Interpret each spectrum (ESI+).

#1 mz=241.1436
71.0495(11.99%) C4H7O+
83.0493(2.79%)
99.0442(100.00%) C5H7O2+
107.0856(31.69%) C8H11+
125.0962(38.18%) C8H13O+
143.1068(5.11%) C8H15O2+ loss of C5H6O2
ID: Ion C13H21O4+, likely [M+H]+ of C13H20O4; structure open. Confidence 0.84. Retention time: 158 s.
Possible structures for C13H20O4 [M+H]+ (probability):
6,6-dimethylundecane-2,5,7,10-tetrone, CC(=O)CCC(=O)C(C)(C)C(=O)CCC(C)=O (in silico) (13%)
tridecane-2,5,9,12-tetrone, CC(=O)CCC(=O)CCCC(=O)CCC(C)=O (8%)
CC12CCC3(OO1)C(C)(C)CCC(=O)C3(C)O2 (3%)
other (76%)

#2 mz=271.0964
91.0545(13.67%) C7H7+
95.0492(10.19%) C6H7O+
99.0443(8.91%) C5H7O2+
119.0493(15.30%) C8H7O+
125.0597(9.24%) C7H9O2+
137.0598(8.61%) C8H9O2+
137.0965(8.02%)
153.0700(18.53%) C12H9+
154.1233(13.18%)
155.0856(13.23%) C12H11+
165.0701(67.43%) C13H9+
181.0652(7.93%) C13H9O+ loss of C3H6O3
183.0806(59.28%) C13H11O+ loss of C3H4O3
193.0648(20.03%) C14H9O+ loss of C2H6O3
211.0758(59.86%) C14H11O2+ loss of C2H4O2
211.1331(9.65%)
212.0832(7.93%) C14H12O2+•
221.0602(21.70%) C15H9O2+ loss of CH6O2
225.0907(9.00%) C15H13O2+ loss of CH2O2
239.0710(13.10%) C15H11O3+ loss of CH4O
243.1015(8.76%) C15H15O3+ loss of CO
271.0964(100.00%) precursor
ID: Ion C16H15O4+, likely [M+H]+ of C16H14O4; structure open. Confidence 0.91. Retention time: 147 s.
Possible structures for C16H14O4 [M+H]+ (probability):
COc1cc(C=Cc2ccc(O)c(C=O)c2)ccc1O (12%)
COc1cc(C=Cc2ccc(O)cc2)cc(C=O)c1O (in silico) (5%)
other (83%)

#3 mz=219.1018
55.0547(23.69%) C4H7+
73.0651(24.17%) C4H9O+
83.0493(14.86%) C5H7O+
101.0598(76.27%) C5H9O2+
105.0701(11.79%) C8H9+
111.0442(73.63%) C6H7O2+
123.0804(31.13%)
129.0547(73.39%) C6H9O3+ loss of C7H6
129.0699(11.43%) C10H9+ loss of C3H6O3
131.0858(30.27%) C10H11+ loss of C3H4O3
141.0700(14.60%) C11H9+ loss of C2H6O3
147.0653(47.12%)
151.0754(47.07%) C9H11O2+ loss of C4H4O
157.0656(15.97%) C11H9O+ loss of C2H6O2
159.0805(35.42%) C11H11O+ loss of C2H4O2
161.0960(12.19%) C11H13O+ loss of C2H2O2
174.0676(30.76%) C11H10O2+•
175.0751(12.92%) C11H11O2+ loss of C2H4O
189.0911(85.69%) C12H13O2+ loss of CH2O
191.1063(10.50%) C12H15O2+ loss of CO
201.0908(36.11%) C13H13O2+ loss of H2O
219.1017(100.00%) precursor
ID: The ion is C13H15O3+. Confidence 1.00. Retention time: 152 s.

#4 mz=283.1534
85.0650(22.52%) C5H9O+
93.0701(30.91%) C7H9+
95.0493(18.98%) C6H7O+
99.0442(94.19%) C5H7O2+
101.0599(23.22%) C5H9O2+
107.0856(15.25%) C8H11+
109.0650(31.64%) C7H9O+
121.1009(15.41%) C9H13+
123.0805(25.10%)
137.0961(21.55%) C9H13O+
147.0804(15.55%) C10H11O+
159.1173(15.53%) C12H15+
165.0909(21.69%) C10H13O2+
183.1020(31.86%) C10H15O3+
187.1118(18.12%) C13H15O+ loss of C2H8O4
205.1224(34.23%) C13H17O2+ loss of C2H6O3
207.1020(15.17%) C12H15O3+ loss of C3H8O2
225.1120(17.46%) C12H17O4+ loss of C3H6O
229.1226(14.64%) C15H17O2+ loss of 3 H2O
247.1329(44.51%) C15H19O3+ loss of 2 H2O
265.1436(100.00%) C15H21O4+ loss of H2O
283.1553(37.94%) precursor
ID: Precursor ion composition C15H23O5+; no structure assigned. Retention time: 164 s.

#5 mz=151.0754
67.0547(7.84%) C5H7+ loss of C4H4O2
79.0545(5.59%) C6H7+ loss of C3H4O2
81.0336(2.29%)
81.0701(7.56%) C6H9+ loss of C3H2O2
91.0544(3.75%)
93.0700(8.42%) C7H9+ loss of C2H2O2
95.0493(3.82%)
95.0856(20.68%) C7H11+ loss of C2O2
105.0700(26.68%) C8H9+ loss of CH2O2
107.0857(4.12%) C8H11+ loss of CO2
109.0647(4.75%) C7H9O+ loss of C2H2O
123.0805(100.00%)
133.0650(5.51%) C9H9O+ loss of H2O
133.1010(2.37%)
141.0548(3.59%)
151.0756(10.80%) precursor
ID: The ion is C9H11O2+. Possibly formed in the source. Confidence 1.00. Retention time: 174 s.

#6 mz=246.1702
56.0500(16.05%)
83.0856(31.30%) C6H11+
93.0700(15.91%) C7H9+
95.0857(21.35%) C7H11+
99.0443(62.40%) C5H7O2+
109.1011(16.49%) C8H13+
119.0855(17.44%) C9H11+
123.0804(37.40%)
133.1012(18.90%) C10H13+
135.0805(20.00%) C9H11O+
141.0911(21.91%) C8H13O2+
153.0911(95.75%) C9H13O2+ loss of C3H11NO2
154.1226(29.37%) C9H16NO+ loss of C3H8O3
165.0915(33.25%) C10H13O2+ loss of C2H11NO2
169.0861(58.59%) C9H13O3+ loss of C3H11NO
181.1223(25.17%) C11H17O2+ loss of CH7NO2
183.1017(73.05%) C10H15O3+ loss of C2H9NO
193.1224(40.21%) C12H17O2+ loss of 2 H2O + NH3
211.0970(17.83%)
211.1330(100.00%) C12H19O3+ loss of H2O + NH3
229.1077(33.94%)
246.1704(20.04%) precursor
ID: The ion is C12H24NO4+. Confidence 1.00. Retention time: 142 s.

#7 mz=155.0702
53.0392(2.14%)
67.0547(8.81%) C5H7+ loss of C3H4O3
71.0495(2.87%)
81.0702(5.14%) C6H9+ loss of C2H2O3
85.0649(2.38%)
93.0699(2.84%)
95.0492(42.50%) C6H7O+ loss of C2H4O2
95.0856(10.78%)
97.0649(6.63%) C6H9O+ loss of C2H2O2
99.0441(2.44%)
109.0647(4.64%) C7H9O+ loss of CH2O2
109.1013(8.93%)
111.0803(2.29%)
123.0441(24.68%) C7H7O2+ loss of CH4O
125.0234(6.43%) C6H5O3+ loss of C2H6
137.0962(3.22%)
140.0469(100.00%) C7H8O3+•
155.0704(8.40%) precursor
ID: The ion is C8H11O3+. Confidence 1.00. Retention time: 171 s.

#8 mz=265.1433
85.0650(56.79%) C5H9O+
93.0700(53.08%) C7H9+
99.0442(63.67%) C5H7O2+
101.0597(16.56%) C5H9O2+
109.0649(19.12%) C7H9O+
119.0857(13.21%) C9H11+
121.1013(36.60%) C9H13+
123.0807(20.58%)
137.0961(14.82%) C9H13O+
145.1010(12.26%) C11H13+
159.1172(16.65%) C12H15+
161.0961(12.43%) C11H13O+
165.0917(12.71%) C10H13O2+
181.0860(22.99%) C10H13O3+ loss of C5H8O
183.1020(19.34%) C10H15O3+ loss of C5H6O
187.1117(20.24%) C13H15O+ loss of C2H6O3
189.0912(11.76%) C12H13O2+ loss of C3H8O2
205.1224(22.86%) C13H17O2+ loss of C2H4O2
207.1012(15.72%) C12H15O3+ loss of C3H6O
229.1215(11.45%)
247.1330(30.32%) C15H19O3+ loss of H2O
265.1427(100.00%) precursor
ID: The ion is C15H21O4+. Confidence 1.00. Retention time: 160 s.

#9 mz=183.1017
67.0547(8.91%) C5H7+
71.0494(9.29%) C4H7O+
81.0701(11.35%) C6H9+
93.0700(16.36%) C7H9+ loss of C3H6O3
95.0492(82.81%) C6H7O+ loss of C4H8O2
95.0856(24.91%) C7H11+ loss of C3H4O3
97.0649(19.87%) C6H9O+ loss of C4H6O2
99.0442(51.37%) C5H7O2+ loss of C5H8O
109.1013(12.74%) C8H13+ loss of C2H2O3
119.0858(18.47%) C9H11+ loss of CH2O2 + H2O
123.0442(100.00%) C7H7O2+ loss of C3H8O
123.0805(37.45%)
125.0598(43.95%) C7H9O2+ loss of C3H6O
127.0756(9.91%) C7H11O2+ loss of C3H4O
137.0962(29.64%) C9H13O+ loss of CH2O2
140.0469(26.42%) C7H8O3+•
141.0911(6.03%) C8H13O2+ loss of C2H2O
147.0805(14.43%) C10H11O+ loss of 2 H2O
155.0704(31.45%) C8H11O3+ loss of C2H4
155.1068(18.76%) C9H15O2+ loss of CO
165.0912(41.11%) C10H13O2+ loss of H2O
183.1018(25.12%) precursor
ID: The ion is C10H15O3+. Confidence 1.00. Retention time: 162 s.

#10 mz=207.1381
67.0546(6.49%) C5H7+
85.0650(6.18%) C5H9O+
93.0701(6.13%) C7H9+
95.0856(52.00%) C7H11+
105.0700(7.41%) C8H9+
107.0857(20.36%) C8H11+
109.0648(4.75%) C7H9O+ loss of C6H10O
113.0597(4.35%) C6H9O2+ loss of C7H10
119.0857(13.31%) C9H11+ loss of C4H8O2
121.1014(10.89%) C9H13+ loss of C4H6O2
123.0805(32.08%)
131.0856(4.44%) C10H11+ loss of C3H8O2
133.1012(4.12%) C10H13+ loss of C3H6O2
137.0962(4.33%) C9H13O+ loss of C4H6O
147.0807(6.68%) C10H11O+ loss of C3H8O
147.1169(11.71%) C11H15+ loss of C2H4O2
149.0963(100.00%) C10H13O+ loss of C3H6O
161.1327(12.44%) C12H17+ loss of CH2O2
165.1277(10.85%) C11H17O+ loss of C2H2O
171.1169(5.67%) C13H15+ loss of 2 H2O
189.1275(16.32%) C13H17O+ loss of H2O
207.1382(46.68%) precursor
ID: The ion is C13H19O2+. Confidence 1.00. Retention time: 138 s.

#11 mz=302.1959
69.0702(9.15%) C5H9+
74.0240(11.57%) C2H4NO2+
83.0494(9.84%) C5H7O+
96.0809(10.10%) C6H10N+
99.0442(17.57%) C5H7O2+
99.0807(5.03%) C6H11O+
112.1120(9.76%) C7H14N+
127.0755(40.48%) C7H11O2+
132.0292(19.68%) C4H6NO4+
142.0864(74.46%) C7H12NO2+
149.0959(4.00%) C10H13O+
160.0970(18.37%) C7H14NO3+
167.1067(11.25%) C10H15O2+
188.0919(100.00%) C8H14NO4+
189.1275(5.33%) C13H17O+
209.1169(4.53%) C12H17O3+ loss of C3H11NO2
224.1477(4.41%)
231.1381(7.93%) C15H19O2+ loss of H9NO3
249.1498(10.68%) C15H21O3+ loss of 2 H2O + NH3
256.1911(22.25%) C14H26NO3+ loss of CH2O2
267.1592(13.31%) C15H23O4+ loss of H2O + NH3
302.1968(8.23%) precursor
ID: Ion C15H28NO5+, likely [M+H]+ of C15H27NO5; structure open. Class: Carboxylic acids and derivatives. Confidence 0.94. Retention time: 165 s.

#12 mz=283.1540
71.0495(33.37%) C4H7O+
81.0701(7.25%) C6H9+
83.0493(5.64%) C5H7O+
93.0700(13.93%) C7H9+
95.0495(5.79%) C6H7O+
95.0856(10.87%) C7H11+
97.0648(12.35%) C6H9O+
99.0442(100.00%) C5H7O2+
101.0598(7.48%) C5H9O2+
109.0649(5.98%) C7H9O+
109.1013(5.23%) C8H13+
119.0855(7.00%) C9H11+
123.0806(16.89%)
125.0598(26.12%) C7H9O2+
137.0962(18.35%) C9H13O+
147.0806(7.12%) C10H11O+
165.0912(35.79%) C10H13O2+
183.1018(18.64%) C10H15O3+
205.1226(5.33%) C13H17O2+ loss of C2H6O3
247.1333(5.20%) C15H19O3+ loss of 2 H2O
265.1433(5.16%) C15H21O4+ loss of H2O
283.1521(44.17%) precursor
ID: The ion is C15H23O5+. Confidence 0.99. Retention time: 180 s.

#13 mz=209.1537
69.0338(7.60%) C4H5O+
81.0701(9.95%) C6H9+
93.0700(5.91%) C7H9+
99.0441(8.86%) C5H7O2+
105.0699(5.52%) C8H9+
107.0856(21.00%) C8H11+
109.0649(13.37%) C7H9O+
109.1012(8.51%) C8H13+
121.0649(4.98%) C8H9O+ loss of C5H12O
121.1012(17.68%) C9H13+ loss of C4H8O2
123.0805(10.42%)
133.1012(100.00%) C10H13+ loss of C3H8O2
135.0804(23.44%) C9H11O+ loss of C4H10O
137.0962(74.51%) C9H13O+ loss of C4H8O
149.0598(5.26%)
149.0963(5.39%) C10H13O+ loss of C3H8O
149.1326(16.85%) C11H17+ loss of C2H4O2
151.1120(8.23%) C10H15O+ loss of C3H6O
165.1275(12.27%) C11H17O+ loss of C2H4O
173.1327(7.42%) C13H17+ loss of 2 H2O
191.1430(4.31%) C13H19O+ loss of H2O
209.1537(7.29%) precursor
ID: The ion is C13H21O2+. Confidence 1.00. Retention time: 170 s.

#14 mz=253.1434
81.0701(40.11%) C6H9+
93.0698(32.59%) C7H9+
95.0493(25.12%) C6H7O+
95.0857(26.59%) C7H11+
99.0441(34.18%) C5H7O2+
107.0856(36.40%) C8H11+
109.0650(64.84%) C7H9O+
121.0648(98.97%) C8H9O+
125.0596(27.81%) C7H9O2+
135.0806(26.32%) C9H11O+
147.1170(27.98%) C11H15+
157.1015(24.79%) C12H13+ loss of C2H8O4
161.1326(24.57%) C12H17+ loss of C2H4O4
171.1168(24.91%) C13H15+ loss of CH6O4
175.1120(42.75%) C12H15O+ loss of C2H6O3
189.1268(31.54%) C13H17O+ loss of CH2O2 + H2O
193.1222(25.20%) C12H17O2+ loss of C2H4O2
195.1020(29.69%) C11H15O3+ loss of C3H6O
199.1116(41.38%) C14H15O+ loss of 3 H2O
217.1227(100.00%) C14H17O2+ loss of 2 H2O
235.1332(57.37%) C14H19O3+ loss of H2O
253.1415(38.43%) precursor
ID: The ion is C14H21O4+. Confidence 1.00. Retention time: 155 s.

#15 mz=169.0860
67.0546(12.20%) C5H7+
71.0495(14.28%) C4H7O+ loss of C5H6O2
79.0546(21.59%) C6H7+ loss of C3H6O3
81.0701(63.38%) C6H9+ loss of C3H4O3
93.0700(12.62%) C7H9+ loss of C2H4O3
95.0494(21.25%) C6H7O+ loss of C3H6O2
95.0857(58.74%) C7H11+ loss of C2H2O3
99.0440(23.50%) C5H7O2+ loss of C4H6O
105.0698(17.90%) C8H9+ loss of CH2O2 + H2O
109.0285(24.19%) C6H5O2+ loss of C3H8O
109.0649(100.00%) C7H9O+ loss of C2H4O2
109.1013(15.09%)
111.0442(41.11%) C6H7O2+ loss of C3H6O
111.0805(22.60%) C7H11O+ loss of C2H2O2
123.0806(90.38%)
125.0597(15.50%) C7H9O2+ loss of C2H4O
126.0311(14.23%) C6H6O3+•
127.0756(13.98%) C7H11O2+ loss of C2H2O
141.0547(73.39%) C7H9O3+ loss of C2H4
141.0911(34.89%) C8H13O2+ loss of CO
151.0756(42.07%) C9H11O2+ loss of H2O
169.0873(17.57%) precursor
ID: The ion is C9H13O3+. Confidence 1.00. Retention time: 133 s.

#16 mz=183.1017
71.0496(18.14%) C4H7O+
81.0702(23.03%) C6H9+
85.0651(22.52%) C5H9O+ loss of C5H6O2
93.0700(46.78%) C7H9+ loss of C3H6O3
95.0493(35.69%) C6H7O+ loss of C4H8O2
95.0856(64.65%) C7H11+ loss of C3H4O3
97.0649(42.92%) C6H9O+ loss of C4H6O2
99.0442(56.93%) C5H7O2+ loss of C5H8O
105.0700(22.50%) C8H9+ loss of C2H6O3
109.1013(28.25%) C8H13+ loss of C2H2O3
119.0857(52.64%) C9H11+ loss of CH2O2 + H2O
123.0442(31.49%) C7H7O2+ loss of C3H8O
123.0805(93.90%)
125.0599(100.00%) C7H9O2+ loss of C3H6O
133.0285(18.84%)
133.0650(15.01%) C9H9O+ loss of CH6O2
137.0600(45.04%) C8H9O2+ loss of C2H6O
137.0963(75.05%) C9H13O+ loss of CH2O2
147.0806(33.23%) C10H11O+ loss of 2 H2O
155.1069(20.04%) C9H15O2+ loss of CO
165.0913(80.86%) C10H13O2+ loss of H2O
183.1025(35.64%) precursor
ID: The ion is C10H15O3+. Confidence 1.00. Retention time: 137 s.

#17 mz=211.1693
67.0547(10.42%) C5H7+
69.0703(13.13%) C5H9+
81.0701(16.00%) C6H9+
83.0493(12.54%) C5H7O+
83.0857(8.68%) C6H11+
93.0700(8.93%) C7H9+
95.0856(32.59%) C7H11+
105.0699(8.44%) C8H9+
107.0856(21.53%) C8H11+
109.0648(12.07%) C7H9O+
109.1012(98.58%) C8H13+
119.0857(31.05%)
121.1012(13.00%) C9H13+ loss of C4H10O2
123.0805(15.52%)
123.1168(11.21%) C9H15+ loss of C4H8O2
133.1012(25.02%) C10H13+ loss of C3H10O2
135.1169(100.00%) C10H15+ loss of C3H8O2
137.0962(19.70%) C9H13O+ loss of C4H10O
151.1119(13.76%) C10H15O+ loss of C3H8O
151.1481(13.38%) C11H19+ loss of C2H4O2
175.1483(31.25%) C13H19+ loss of 2 H2O
193.1589(20.73%) C13H21O+ loss of H2O
ID: Ion C13H23O2+, likely [M+H]+ of C13H22O2; structure open. Confidence 0.83. Retention time: 169 s.

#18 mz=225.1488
95.0493(25.29%) C6H7O+
97.0650(21.63%) C6H9O+
99.0442(100.00%) C5H7O2+
107.0856(41.80%) C8H11+
109.0649(28.37%) C7H9O+
111.0805(26.95%) C7H11O+
119.0857(43.43%) C9H11+
121.1014(32.96%) C9H13+
123.0806(28.22%)
125.0962(58.64%) C8H13O+
133.1013(28.25%) C10H13+ loss of C3H8O3
137.0964(21.45%) C9H13O+ loss of C4H8O2
147.0805(26.29%) C10H11O+ loss of C3H10O2
147.1170(23.54%) C11H15+ loss of C2H6O3
149.0963(60.50%) C10H13O+ loss of C3H8O2
151.1122(22.57%) C10H15O+ loss of C3H6O2
161.0963(68.80%) C11H13O+ loss of C2H8O2
167.1070(22.18%) C10H15O2+ loss of C3H6O
179.1069(72.36%) C11H15O2+ loss of C2H6O
189.0913(25.17%)
207.1019(31.79%)
207.1380(51.61%) C13H19O2+ loss of H2O
ID: Ion C13H21O3+, likely [M+H]+ of C13H20O3; structure open. Confidence 0.87. Retention time: 161 s.

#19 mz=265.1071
85.0650(3.38%)
99.0441(8.21%) C5H7O2+
117.0701(13.27%) C9H9+
121.1015(3.59%)
123.0806(3.53%)
145.0650(49.07%) C10H9O+
147.0804(4.12%) C10H11O+
157.0648(2.83%)
167.0706(2.79%)
173.0600(100.00%) C11H9O2+ loss of C3H8O3
187.0756(3.77%)
189.0911(3.17%)
190.0625(23.49%) C11H10O3+•
191.0707(4.62%) C11H11O3+ loss of C3H6O2
203.0703(16.10%) C12H11O3+ loss of C2H6O2
205.0862(65.77%) C12H13O3+ loss of C2H4O2
205.1228(3.16%)
217.0863(43.70%) C13H13O3+ loss of CH4O2
235.0968(4.86%) C13H15O4+ loss of CH2O
247.0966(2.82%)
247.1326(3.64%)
265.1071(4.56%) precursor
ID: The ion is C14H17O5+. Confidence 1.00. Retention time: 155 s.

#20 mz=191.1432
81.0701(8.25%) C6H9+
91.0545(12.16%) C7H7+
93.0699(10.74%) C7H9+ loss of C6H10O
105.0698(34.74%) C8H9+ loss of C5H10O
107.0854(28.44%) C8H11+ loss of C5H8O
109.0650(8.42%) C7H9O+ loss of C6H10
119.0855(42.46%) C9H11+ loss of C4H8O
121.1015(14.51%) C9H13+ loss of C4H6O
131.0490(16.76%)
131.0858(59.42%) C10H11+ loss of C3H8O
133.1012(100.00%) C10H13+ loss of C3H6O
135.0806(14.89%) C9H11O+ loss of C4H8
145.1012(31.13%) C11H13+ loss of C2H6O
147.1172(9.34%) C11H15+ loss of C2H4O
149.0601(8.56%)
149.0961(39.94%) C10H13O+ loss of C3H6
149.1329(13.61%) C11H17+ loss of C2H2O
158.1092(7.46%)
163.0753(8.00%)
173.0961(11.31%)
173.1327(45.73%) C13H17+ loss of H2O
191.1430(28.61%) precursor
ID: The ion is C13H19O+. Confidence 1.00. Retention time: 144 s.

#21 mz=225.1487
95.0492(40.55%) C6H7O+
99.0442(83.83%) C5H7O2+
107.0856(46.40%) C8H11+
109.0649(35.71%) C7H9O+
119.0857(62.08%) C9H11+
121.1013(61.49%) C9H13+
123.0806(100.00%)
125.0961(48.90%) C8H13O+
147.0807(28.46%) C10H11O+ loss of C3H10O2
147.1172(27.55%) C11H15+ loss of C2H6O3
149.0962(59.40%) C10H13O+ loss of C3H8O2
161.0963(71.32%) C11H13O+ loss of C2H8O2
161.1324(41.46%) C12H17+ loss of CH2O2 + H2O
165.0910(28.06%) C10H13O2+ loss of C3H8O
165.1281(32.47%) C11H17O+ loss of C2H4O2
179.1067(45.60%) C11H15O2+ loss of C2H6O
179.1428(26.40%) C12H19O+ loss of CH2O2
189.0910(42.24%)
189.1274(25.90%) C13H17O+ loss of 2 H2O
207.1019(47.05%)
207.1381(79.70%) C13H19O2+ loss of H2O
225.1449(26.17%)
ID: The ion is C13H21O3+. Confidence 1.00. Retention time: 145 s.

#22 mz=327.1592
103.0543(4.87%) C8H7+
105.0700(2.82%)
109.0649(2.45%)
121.0648(6.94%) C8H9O+
123.0806(2.28%)
131.0492(16.86%) C9H7O+
133.0649(46.00%) C9H9O+
135.0805(10.64%) C9H11O+
137.0598(100.00%) C8H9O2+
145.0648(8.68%) C10H9O+
147.0805(2.54%)
149.0603(2.35%)
151.0755(15.88%) C9H11O2+
157.0652(2.93%)
163.0755(87.40%) C10H11O2+
175.0754(3.53%)
177.0909(2.31%)
189.0917(2.35%)
235.1124(2.14%)
263.1068(6.18%) C18H15O2+ loss of C2H8O2
295.1331(14.14%) C19H19O3+ loss of CH4O
327.1587(9.94%) precursor
ID: The ion is C20H23O4+. Confidence 1.00. Retention time: 171 s.

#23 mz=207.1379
71.0495(7.64%) C4H7O+
91.0544(6.92%) C7H7+
93.0700(8.11%) C7H9+
99.0442(6.42%) C5H7O2+
105.0700(8.28%) C8H9+
107.0857(12.13%) C8H11+
109.0649(7.86%) C7H9O+ loss of C6H10O
119.0857(14.15%) C9H11+ loss of C4H8O2
121.0650(7.73%) C8H9O+ loss of C5H10O
121.1014(6.22%) C9H13+ loss of C4H6O2
123.0803(7.54%)
131.0857(5.73%) C10H11+ loss of C3H8O2
137.0961(7.10%) C9H13O+ loss of C4H6O
147.0805(8.35%) C10H11O+ loss of C3H8O
147.1170(14.59%) C11H15+ loss of C2H4O2
149.0963(59.47%) C10H13O+ loss of C3H6O
161.0965(12.88%) C11H13O+ loss of C2H6O
165.1275(9.31%) C11H17O+ loss of C2H2O
179.0711(6.50%)
189.0906(6.87%)
189.1276(19.95%) C13H17O+ loss of H2O
207.1381(100.00%) precursor
ID: The ion is C13H19O2+. Confidence 1.00. Retention time: 173 s.

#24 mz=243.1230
59.0497(51.81%) C3H7O+
95.0857(6.90%) C7H11+
99.0442(14.90%) C5H7O2+
101.0599(22.77%) C5H9O2+
107.0857(8.28%) C8H11+
119.0856(11.58%) C9H11+
123.0806(13.83%)
129.0547(14.87%) C6H9O3+
133.1013(7.45%) C10H13+
137.0963(8.45%) C9H13O+
147.0806(19.29%) C10H11O+ loss of C2H8O4
149.0962(6.88%) C10H13O+ loss of C2H6O4
151.1120(10.29%) C10H15O+ loss of C2H4O4
161.0964(28.91%) C11H13O+ loss of CH6O4
165.0913(12.25%) C10H13O2+ loss of C2H6O3
179.1068(39.38%) C11H15O2+ loss of CH2O2 + H2O
183.1017(31.45%) C10H15O3+ loss of C2H4O2
189.0913(15.19%) C12H13O2+ loss of 3 H2O
207.1018(100.00%) C12H15O3+ loss of 2 H2O
207.1354(10.54%)
225.1125(12.99%) C12H17O4+ loss of H2O
243.1229(13.59%) precursor
ID: The ion is C12H19O5+. Confidence 1.00. Retention time: 160 s.

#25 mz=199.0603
71.0495(5.25%)
93.0701(10.93%)
95.0492(31.01%) C6H7O+
97.0651(4.07%)
99.0442(3.49%)
107.0855(5.18%)
111.0803(5.81%)
113.0597(3.92%)
121.1012(4.80%)
123.0439(16.60%) C7H7O2+ loss of C2H4O3
123.0804(3.55%)
125.0235(3.58%) C6H5O3+ loss of C3H6O2
125.0963(3.57%)
135.0806(11.01%)
139.0757(5.02%)
140.0469(100.00%) C7H8O3+•
153.0914(4.96%)
155.0703(16.22%) C8H11O3+ loss of CO2
163.0754(10.77%)
163.1121(4.45%)
181.0501(4.90%) C9H9O4+ loss of H2O
181.0852(10.36%)
ID: Formula C9H10O5, ion [M+H]+. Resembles Syringic acid (COc1cc(C(=O)O)cc(OC)c1O) but not peak for peak; possibly an isomer. Belongs to Benzene and substituted derivatives. Retention time: 133 s.

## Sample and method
Organism: Homo sapiens
Instrument: Q Exactive
Sample: material: skin swab
Dataset: Pharm vs Control Skin study
Repository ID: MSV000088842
